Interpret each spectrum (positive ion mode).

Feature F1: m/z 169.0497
88.953 4
110.060 30
111.008 11 C5H3O3+ loss of C3H6O
111.064 5
126.031 13 C6H6O3+•
139.003 7
140.071 4
141.055 100 C7H9O3+ loss of CO
142.058 10
169.050 79 precursor
Call: C8H9O4+; most likely C8H8O4 as [M+H]+. No structure assigned. Class: Organooxygen compounds. (p = 0.97). Retention time: 1.4 min.
Possible structures for C8H8O4 [M+H]+ (probability): 2,6-Dimethoxyquinone, COC1=CC(=O)C=C(OC)C1=O (30%) | 2,5-Dimethoxy-1,4-benzoquinone, COC1=CC(=O)C(OC)=CC1=O (17%) | 4,5-dimethoxycyclohexa-3,5-diene-1,2-dione, COC1=CC(=O)C(=O)C=C1OC (16%) | 3,5-dimethoxycyclohexa-3,5-diene-1,2-dione, COC1=CC(=O)C(=O)C(OC)=C1 (8%) | 2,3-Dimethoxy-1,4-benzoquinone, COC1=C(OC)C(=O)C=CC1=O (7%) | something else (22%)

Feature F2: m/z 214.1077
122.060 16 C7H8NO+ loss of C3H8O3
123.044 31 C7H7O2+ loss of C3H9NO2
127.039 22 C6H7O3+ loss of C4H9NO
139.063 43 C7H9NO2+•
140.071 100 C7H10NO2+ loss of C3H6O2
150.055 22 C8H8NO2+ loss of C2H8O2
157.026 29
169.050 37 C8H9O4+ loss of C2H7N
178.050 38
196.061 45
Call: Ion formula C10H16NO4+; adduct and structure open. (p = 0.90). Retention time: 1.4 min.

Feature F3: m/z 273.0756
111.008 39 C5H3O3+
123.044 35 C7H7O2+
147.044 100 C9H7O2+
163.041 13
163.075 28
189.054 28 C11H9O3+ loss of C4H4O2
232.928 31
250.939 20
255.065 21 C15H11O4+ loss of H2O
273.075 74 precursor
Call: C15H13O5+; most likely C15H12O5 as [M+H]+. No structure assigned. (p = 0.95). Retention time: 1.7 min.

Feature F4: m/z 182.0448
80.050 23 C5H6N+
108.044 4 C6H6NO+ loss of C2H2O3
113.964 10
131.974 4
136.039 21 C7H6NO2+ loss of CH2O2
137.043 2
141.959 2
159.969 2
164.034 100 C8H6NO3+ loss of H2O
165.038 12
Call: Formula C8H7NO4, ion [M+H]+. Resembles DIBOA (O=C1C(O)Oc2ccccc2N1O) but not peak for peak; possibly an isomer. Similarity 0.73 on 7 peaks. Retention time: 1.7 min.

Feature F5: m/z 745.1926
163.039 24 C9H7O3+
177.055 8 C10H9O3+
194.045 4
215.053 8 C7H12NaO6+
255.017 5
273.033 4
377.040 4
377.084 100 C16H18NaO9+
378.088 19
391.100 18 C17H20NaO9+
Call: C33H38NaO18+; most likely C33H38O18 as [M+Na]+. No structure assigned. Class: Organooxygen compounds. (p = 0.93). Retention time: 1.8 min.

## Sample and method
Source: Zea mays with Bacillus subtilis
Mass spectrometer: Q-Exactive
Preparation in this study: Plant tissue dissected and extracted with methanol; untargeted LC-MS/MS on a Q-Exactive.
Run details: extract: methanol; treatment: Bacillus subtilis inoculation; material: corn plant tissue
Project: Corn-Bacillus Interaction V
